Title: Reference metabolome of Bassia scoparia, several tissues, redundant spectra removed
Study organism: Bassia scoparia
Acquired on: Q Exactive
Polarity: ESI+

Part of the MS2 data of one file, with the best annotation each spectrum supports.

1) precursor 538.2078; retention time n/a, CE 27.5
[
70.066 / 11 (C4H8N+)
81.034 / 6 (C5H5O+)
84.082 / 6 (C5H10N+)
89.039 / 11 (C7H5+)
91.055 / 9 (C7H7+)
107.050 / 8 (C7H7O+)
117.034 / 33 (C8H5O+)
119.049 / 10 (C8H7O+)
137.060 / 35 (C8H9O2+)
145.029 / 75 (C9H5O2+)
147.044 / 9 (C9H7O2+)
149.060 / 15 (C9H9O2+)
160.052 / 6
166.087 / 6 (C9H12NO2+)
167.071 / 10 (C9H11O3+)
175.039 / 6 (C10H7O3+)
175.076 / 18 (C11H11O2+)
177.055 / 100 (C10H9O3+)
179.071 / 6 (C10H11O3+)
201.055 / 21 (C12H9O3+)
218.081 / 19 (C12H12NO3+)
355.117 / 14 (C20H19O6+)
]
Tentative composition C29H32NO9+. Estimated probability 0.85.

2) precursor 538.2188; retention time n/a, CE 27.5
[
70.066 / 22 (C4H8N+)
96.081 / 18 (C6H10N+)
108.081 / 17 (C7H10N+)
110.097 / 38 (C7H12N+)
120.081 / 32 (C8H10N+)
136.076 / 13 (C8H10NO+)
137.060 / 16 (C8H9O2+)
138.091 / 52 (C8H12NO+)
166.086 / 100 (C9H12NO2+)
172.039 / 43 (C10H6NO2+)
177.055 / 16 (C10H9O3+)
190.050 / 18 (C10H8NO3+)
204.066 / 16 (C11H10NO3+)
237.103 / 17 (C15H13N2O+)
265.097 / 25 (C16H13N2O2+)
293.092 / 27 (C17H13N2O3+)
325.118 / 24
341.113 / 35 (C18H17N2O5+)
353.113 / 28 (C19H17N2O5+)
465.190 / 13
488.183 / 15 (C27H26N3O6+ (CH6O2 lost))
506.192 / 91 (C27H28N3O7+ (CH4O lost))
]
Ion C28H32N3O8+, likely [M+H]+ of C28H31N3O8; structure open. Estimated probability 0.93.

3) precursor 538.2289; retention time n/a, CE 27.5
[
70.066 / 5
85.029 / 5 (C4H5O2+)
86.097 / 6
91.055 / 4 (C7H7+)
105.070 / 5 (C8H9+)
122.037 / 6
133.065 / 5 (C9H9O+)
137.060 / 100 (C8H9O2+)
149.060 / 6 (C9H9O2+)
161.060 / 17 (C10H9O2+)
175.076 / 24 (C11H11O2+)
187.075 / 6 (C12H11O2+)
191.085 / 5 (C15H11+)
193.087 / 5 (C11H13O3+)
219.080 / 7 (C16H11O+)
251.107 / 11 (C17H15O2+)
279.102 / 9 (C18H15O3+)
311.128 / 26 (C19H19O4+)
323.128 / 10
329.138 / 5 (C19H21O5+)
341.139 / 8 (C20H21O5+)
475.313 / 6
]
Ion formula C26H36NO11+; adduct and structure open. Likely class: 2-arylbenzofuran flavonoids. Estimated probability 1.00.

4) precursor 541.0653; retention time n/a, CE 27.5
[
225.055 / 2
253.049 / 3
281.044 / 100 (C16H9O5+)
284.031 / 54 (C15H8O6+•)
299.055 / 79 (C16H11O6+)
]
Tentative composition C22H21O14S+. Estimated probability 0.55.

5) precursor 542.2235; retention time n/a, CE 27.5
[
103.055 / 6 (C8H7+)
120.081 / 100 (C8H10N+)
131.049 / 3
147.044 / 2
166.086 / 54 (C9H12NO2+)
179.070 / 3
]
Tentative composition C25H36NO12+. Estimated probability 0.63.

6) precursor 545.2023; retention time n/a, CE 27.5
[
85.029 / 8 (C4H5O2+)
105.070 / 10 (C8H9+)
122.037 / 7
133.065 / 6 (C9H9O+)
137.060 / 70 (C8H9O2+)
161.060 / 57 (C10H9O2+)
199.076 / 20 (C13H11O2+)
202.078 / 10
203.086 / 17 (C16H11+)
219.080 / 6 (C16H11O+)
220.089 / 7
231.081 / 32 (C17H11O+)
232.088 / 8
247.076 / 5 (C17H11O2+)
248.083 / 19 (C17H12O2+•)
259.076 / 25 (C18H11O2+)
260.083 / 16 (C18H12O2+•)
263.107 / 15 (C18H15O2+)
276.078 / 13 (C18H12O3+•)
291.102 / 100 (C19H15O3+)
292.109 / 6
323.128 / 65 (C20H19O4+)
]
Ion formula C28H33O11+; adduct and structure open. Estimated probability 0.99.

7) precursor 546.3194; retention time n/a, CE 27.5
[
55.055 / 4 (C4H7+)
67.055 / 6 (C5H7+)
69.071 / 6 (C5H9+)
81.071 / 10 (C6H9+)
93.071 / 6 (C7H9+)
95.086 / 8 (C7H11+)
105.070 / 5 (C8H9+)
107.086 / 7 (C8H11+)
109.065 / 7 (C7H9O+)
119.086 / 8 (C9H11+)
121.101 / 5 (C9H13+)
123.081 / 14 (C8H11O+)
133.101 / 7 (C10H13+)
135.081 / 6 (C9H11O+)
175.148 / 6 (C13H19+)
179.143 / 21 (C12H19O+)
289.216 / 6 (C19H29O2+)
331.263 / 12 (C22H35O2+)
349.274 / 6 (C22H37O3+)
387.290 / 5 (C25H39O3+)
405.300 / 100 (C25H41O4+)
503.279 / 5 (C25H44O8P+ (C2H5N lost))
]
Ion formula C27H49NO8P+; adduct and structure open. Likely class: Glycerophospholipids. Estimated probability 0.96.

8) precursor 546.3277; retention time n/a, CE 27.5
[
67.055 / 77 (C5H7+)
79.055 / 39 (C6H7+)
81.071 / 80 (C6H9+)
91.055 / 23 (C7H7+)
93.070 / 53 (C7H9+)
95.086 / 59 (C7H11+)
107.086 / 29 (C8H11+)
109.102 / 34 (C8H13+)
119.086 / 18 (C9H11+)
121.101 / 39 (C9H13+)
123.117 / 20 (C9H15+)
131.086 / 20 (C10H11+)
133.102 / 15 (C10H13+)
135.117 / 30 (C10H15+)
149.133 / 20 (C11H17+)
159.117 / 17 (C12H15+)
163.148 / 15 (C12H19+)
173.133 / 15 (C13H17+)
243.211 / 37 (C18H27+)
261.221 / 100 (C18H29O+)
335.258 / 30 (C21H35O3+)
353.269 / 37 (C21H37O4+)
]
Ion C27H48NO10+, likely [M+NH4]+ of C27H44O10; structure open. Likely class: Fatty Acyls. Estimated probability 0.99.
Possible structures for C27H44O10 [M+NH4]+ (probability): CCC=CCC=CCC=CCCCCCCCC(=O)OCC(O)COC1OC(C(=O)O)C(O)C(O)C1O (in silico), p=13% | other, p=87%

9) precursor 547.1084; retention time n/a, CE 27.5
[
85.029 / 2
145.029 / 5 (C9H5O2+)
181.013 / 12 (C8H5O5+)
243.065 / 2
281.044 / 4
299.055 / 100 (C16H11O6+)
]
Ion C25H23O14+, likely [M+H]+ of C25H22O14; structure open. Likely class: Isoflavonoids. Estimated probability 0.86.
Possible structures for C25H22O14 [M+H]+ (probability): O=C(O)CC(=O)OCC1OC(Oc2ccc(-c3coc4cc5c(c(O)c4c3=O)OCO5)cc2)C(O)C(O)C1O, p=27% | other, p=73%

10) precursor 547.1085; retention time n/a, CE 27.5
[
284.032 / 63 (C15H8O6+•)
299.055 / 100 (C16H11O6+)
]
Ion C25H23O14+, likely [M+H]+ of C25H22O14; structure open. Likely class: Isoflavonoids. Estimated probability 0.84.
Possible structures for C25H22O14 [M+H]+ (probability): O=C(O)CC(=O)OCC1OC(Oc2ccc(-c3coc4cc5c(c(O)c4c3=O)OCO5)cc2)C(O)C(O)C1O, p=26% | other, p=74%

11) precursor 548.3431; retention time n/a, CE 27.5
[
55.055 / 19 (C4H7+)
67.055 / 77 (C5H7+)
69.071 / 29 (C5H9+)
79.055 / 25 (C6H7+)
81.071 / 100 (C6H9+)
83.086 / 20 (C6H11+)
91.055 / 16 (C7H7+)
93.070 / 30 (C7H9+)
95.086 / 79 (C7H11+)
105.070 / 16 (C8H9+)
107.086 / 16 (C8H11+)
109.102 / 40 (C8H13+)
119.086 / 16 (C9H11+)
121.102 / 18 (C9H13+)
123.117 / 23 (C9H15+)
133.101 / 17 (C10H13+)
147.117 / 15 (C11H15+)
149.133 / 13 (C11H17+)
161.133 / 16 (C12H17+)
245.226 / 61 (C18H29+)
263.237 / 82 (C18H31O+)
337.273 / 69 (C21H37O3+)
]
Ion C27H50NO10+, likely [M+NH4]+ of C27H46O10; structure open. Likely class: Fatty Acyls. Estimated probability 0.99.
Possible structures for C27H46O10 [M+NH4]+ (probability): CCCCCC=CCC=CCCCCCCCC(=O)OCC(O)COC1OC(C(=O)O)C(O)C(O)C1O, p=20% | other, p=80%

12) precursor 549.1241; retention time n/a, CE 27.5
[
168.005 / 35 (C7H4O5+•)
183.029 / 4
186.016 / 16 (C7H6O6+•)
268.036 / 2
286.047 / 8
301.071 / 100 (C16H13O6+)
]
Ion C25H25O14+, likely [M+H]+ of C25H24O14; structure open. Likely class: Flavonoids. Estimated probability 0.98.

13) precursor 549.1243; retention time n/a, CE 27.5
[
65.040 / 3
81.034 / 2
85.029 / 3
91.055 / 5 (C7H7+)
119.050 / 5 (C8H7O+)
125.060 / 3
147.044 / 2
151.075 / 2
153.055 / 11 (C8H9O3+)
167.071 / 8 (C9H11O3+)
168.006 / 32 (C7H4O5+•)
174.068 / 3
183.029 / 3
186.016 / 13 (C7H6O6+•)
209.080 / 3
216.078 / 2
264.079 / 2
286.047 / 7
301.071 / 100 (C16H13O6+)
307.096 / 8 (C19H15O4+)
339.123 / 10 (C20H19O5+)
340.131 / 4
]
Ion C25H25O14+, likely [M+H]+ of C25H24O14; structure open. Likely class: Flavonoids. Estimated probability 0.92.

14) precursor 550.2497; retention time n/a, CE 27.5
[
69.034 / 5 (C4H5O+)
73.066 / 4
85.029 / 10 (C4H5O2+)
87.045 / 3
97.029 / 6 (C5H5O2+)
103.055 / 6 (C8H7+)
115.039 / 10 (C5H7O3+)
120.081 / 100
127.039 / 2
131.049 / 3
133.050 / 10 (C5H9O4+)
145.050 / 7 (C6H9O4+)
163.060 / 4
166.086 / 44 (C9H12NO2+)
253.128 / 7 (C10H21O7+)
]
Level 4: C24H40NO13+.

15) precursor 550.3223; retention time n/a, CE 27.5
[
57.034 / 17 (C3H5O+)
67.055 / 29 (C5H7+)
69.034 / 65 (C4H5O+)
79.055 / 18 (C6H7+)
81.071 / 59 (C6H9+)
85.029 / 48 (C4H5O2+)
87.045 / 47 (C4H7O2+)
91.055 / 24 (C7H7+)
93.071 / 38 (C7H9+)
95.086 / 78 (C7H11+)
97.029 / 59 (C5H5O2+)
105.070 / 63 (C8H9+)
107.086 / 63 (C8H11+)
109.102 / 61 (C8H13+)
115.039 / 75 (C5H7O3+)
119.086 / 56 (C9H11+)
121.101 / 23 (C9H13+)
133.050 / 70 (C5H9O4+)
133.101 / 31 (C10H13+)
147.117 / 52 (C11H15+)
161.133 / 20 (C12H17+)
203.180 / 100 (C15H23+)
]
Level 3: related to the [M+NH4]+ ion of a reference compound, CC(O)C=CC1C(C)CC(OC2OC(COC3OCC(O)(CO)C3O)C(O)C(O)C2O)CC1(C)C, with +C2H2 (+26.0157 Da). Ion C26H48NO11+, neutral C26H44O11. Most simply C2H2 more (two carbons and a double bond), position undetermined. The link is tentative.

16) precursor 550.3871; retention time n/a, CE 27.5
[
60.082 / 16 (C3H10N+)
71.074 / 7
86.097 / 52 (C5H12N+)
98.985 / 5 (H4O4P+)
104.107 / 96 (C5H14NO+)
125.000 / 28 (C2H6O4P+)
184.073 / 100 (C5H15NO4P+)
532.377 / 9 (C28H55NO6P+ (H2O lost))
550.387 / 42 (precursor)
]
Lipid: LPC 20:1 (C28H56NO7P, [M+H]+).

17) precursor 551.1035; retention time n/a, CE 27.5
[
69.034 / 6 (C4H5O+)
81.034 / 4 (C5H5O+)
85.029 / 5 (C4H5O2+)
87.008 / 5 (C3H3O3+)
97.029 / 2 (C5H5O2+)
105.019 / 2 (C3H5O4+)
109.029 / 3 (C6H5O2+)
127.039 / 4 (C6H7O3+)
137.023 / 3 (C7H5O3+)
153.018 / 4 (C7H5O4+)
159.029 / 4 (C6H7O5+)
201.055 / 2 (C12H9O3+)
229.050 / 5 (C13H9O4+)
231.050 / 2 (C9H11O7+)
257.044 / 2 (C14H9O5+)
303.050 / 100 (C15H11O7+)
]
Neutral formula C24H22O15 ([M+H]+); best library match Quercetin 3-O-malonylglucoside, SMILES O=C(O)CC(=O)OCC1OC(Oc2c(-c3ccc(O)c(O)c3)oc3cc(O)cc(O)c3c2=O)C(O)C(O)C1O. No standard was run, so an isomer is possible. Class: Flavonoids.

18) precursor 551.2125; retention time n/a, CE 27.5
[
55.019 / 3
70.066 / 5
79.055 / 8 (C6H7+)
85.029 / 3 (C4H5O2+)
86.061 / 3
86.097 / 3
91.055 / 6 (C7H7+)
103.055 / 22 (C8H7+)
105.070 / 73 (C8H9+)
115.055 / 17 (C9H7+)
118.042 / 10
119.049 / 3 (C8H7O+)
131.049 / 15 (C9H7O+)
133.065 / 57 (C9H9O+)
137.060 / 4 (C8H9O2+)
143.060 / 5
147.044 / 4 (C9H7O2+)
148.052 / 7
161.060 / 100 (C10H9O2+)
163.075 / 12 (C10H11O2+)
191.070 / 69 (C11H11O3+)
193.086 / 42 (C11H13O3+)
]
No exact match. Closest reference: a known compound, COc1ccc(C(OC2OC(CO)C(O)C(O)C2O)C(CO)Oc2ccc(C=CCO)cc2OC)cc1O ([M+H-H2O]+ 521.2017), shifted by +30.0106 (+CH2O). Ion formula C27H35O12+. The formula is firmer than the structure.

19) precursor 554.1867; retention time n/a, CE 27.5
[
69.034 / 25 (C4H5O+)
70.066 / 19 (C4H8N+)
81.034 / 25 (C5H5O+)
85.029 / 37 (C4H5O2+)
97.029 / 13 (C5H5O2+)
107.050 / 23 (C7H7O+)
109.029 / 16 (C6H5O2+)
123.044 / 23 (C7H7O2+)
127.039 / 23 (C6H7O3+)
133.065 / 27 (C9H9O+)
135.044 / 42 (C8H7O2+)
137.060 / 32 (C8H9O2+)
139.039 / 16 (C7H7O3+)
152.071 / 47 (C8H10NO2+)
153.055 / 13 (C8H9O3+)
163.039 / 16 (C9H7O3+)
255.065 / 14 (C15H11O4+)
256.073 / 36 (C15H12O4+•)
271.097 / 71 (C16H15O4+)
289.107 / 67 (C16H17O5+)
306.134 / 100 (C16H20NO5+)
554.186 / 94 (precursor)
]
Tentative composition C25H32NO13+. Estimated probability 0.83.

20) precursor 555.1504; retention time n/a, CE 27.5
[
85.029 / 14 (C4H5O2+)
91.055 / 7 (C7H7+)
113.024 / 26 (C5H5O3+)
121.065 / 12 (C8H9O+)
131.050 / 10 (C9H7O+)
132.057 / 11 (C9H8O+•)
148.052 / 12 (C9H8O2+•)
149.060 / 11 (C9H9O2+)
167.071 / 8 (C9H11O3+)
169.013 / 56 (C7H5O5+)
192.079 / 12 (C11H12O3+•)
197.008 / 40 (C8H5O6+)
215.018 / 37 (C8H7O7+)
284.032 / 12 (C15H8O6+•)
299.055 / 18 (C16H11O6+)
317.066 / 17 (C16H13O7+)
327.050 / 18 (C17H11O7+)
345.060 / 98 (C17H13O8+)
505.113 / 10 (C27H21O10+ (CH6O2 lost))
525.138 / 8
537.140 / 31 (C28H25O11+ (H2O lost))
555.150 / 100 (precursor)
]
Ion formula C28H27O12+; adduct and structure open. Estimated probability 0.92.

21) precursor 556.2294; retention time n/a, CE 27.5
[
96.081 / 26 (C6H10N+)
108.081 / 19 (C7H10N+)
110.097 / 42 (C7H12N+)
120.081 / 30 (C8H10N+)
138.091 / 53 (C8H12NO+)
166.087 / 96 (C9H12NO2+)
237.102 / 13 (C15H13N2O+)
253.097 / 17 (C15H13N2O2+)
265.097 / 32 (C16H13N2O2+)
267.113 / 13 (C16H15N2O2+)
281.092 / 20 (C16H13N2O3+)
283.108 / 16 (C16H15N2O3+)
293.092 / 19 (C17H13N2O3+)
295.107 / 20 (C17H15N2O3+)
311.102 / 19 (C17H15N2O4+)
327.097 / 21 (C17H15N2O5+)
339.098 / 35 (C18H15N2O5+)
359.124 / 40 (C18H19N2O6+)
371.124 / 23 (C19H19N2O6+)
464.182 / 34 (C25H26N3O6+ (C3H8O3 lost))
492.177 / 100 (C26H26N3O7+ (C2H8O2 lost))
524.203 / 35 (C27H30N3O8+ (CH4O lost))
]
Ion C28H34N3O9+, likely [M+H]+ of C28H33N3O9; structure open. Likely class: Tetrapyrroles and derivatives. Estimated probability 0.94.

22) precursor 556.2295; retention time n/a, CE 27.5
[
91.055 / 20 (C7H7+)
96.081 / 29 (C6H10N+)
108.081 / 17 (C7H10N+)
110.097 / 45 (C7H12N+)
120.081 / 32 (C8H10N+)
138.092 / 54 (C8H12NO+)
166.087 / 100 (C9H12NO2+)
237.102 / 17 (C15H13N2O+)
253.097 / 19 (C15H13N2O2+)
265.097 / 31 (C16H13N2O2+)
281.092 / 19 (C16H13N2O3+)
283.108 / 20 (C16H15N2O3+)
293.092 / 25 (C17H13N2O3+)
295.108 / 24 (C17H15N2O3+)
311.103 / 19 (C17H15N2O4+)
327.098 / 19 (C17H15N2O5+)
339.098 / 30 (C18H15N2O5+)
359.124 / 46 (C18H19N2O6+)
371.124 / 23 (C19H19N2O6+)
464.182 / 38 (C25H26N3O6+ (C3H8O3 lost))
492.177 / 99 (C26H26N3O7+ (C2H8O2 lost))
524.203 / 39 (C27H30N3O8+ (CH4O lost))
]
Ion C28H34N3O9+, likely [M+H]+ of C28H33N3O9; structure open. Likely class: Tetrapyrroles and derivatives. Estimated probability 0.94.

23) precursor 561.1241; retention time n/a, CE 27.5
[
153.070 / 5 (C12H9+)
165.070 / 3
181.065 / 3
209.060 / 14 (C14H9O2+)
237.055 / 5 (C15H9O3+)
252.042 / 2
265.050 / 29 (C16H9O4+)
280.036 / 3
295.060 / 100 (C17H11O5+)
]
Tentative composition C26H25O14+. Estimated probability 0.84.

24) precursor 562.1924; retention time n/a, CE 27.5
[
69.034 / 3
81.034 / 3
85.029 / 4 (C4H5O2+)
87.008 / 2
89.039 / 5 (C7H5+)
93.070 / 2
109.029 / 3
117.034 / 16 (C8H5O+)
121.065 / 21 (C8H9O+)
127.039 / 3
145.028 / 48 (C9H5O2+)
149.060 / 5 (C9H9O2+)
177.055 / 100 (C10H9O3+)
314.139 / 29 (C18H20NO4+)
386.145 / 17 (C17H24NO9+)
562.192 / 3 (precursor)
]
Ion C27H32NO12+, likely [M+H]+ of C27H31NO12; structure open. Likely class: Organooxygen compounds. Estimated probability 0.98.

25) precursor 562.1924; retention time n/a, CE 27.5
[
69.034 / 4 (C4H5O+)
81.034 / 3
85.029 / 6 (C4H5O2+)
87.008 / 2
89.039 / 6 (C7H5+)
93.070 / 3
97.029 / 2
103.055 / 2
109.029 / 3
117.034 / 17 (C8H5O+)
121.065 / 26 (C8H9O+)
127.039 / 3
138.091 / 2
145.028 / 48 (C9H5O2+)
149.060 / 6 (C9H9O2+)
177.055 / 100 (C10H9O3+)
314.139 / 40 (C18H20NO4+)
386.145 / 21 (C17H24NO9+)
562.191 / 2 (precursor)
]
Ion C27H32NO12+, likely [M+H]+ of C27H31NO12; structure open. Likely class: Organooxygen compounds. Estimated probability 0.98.
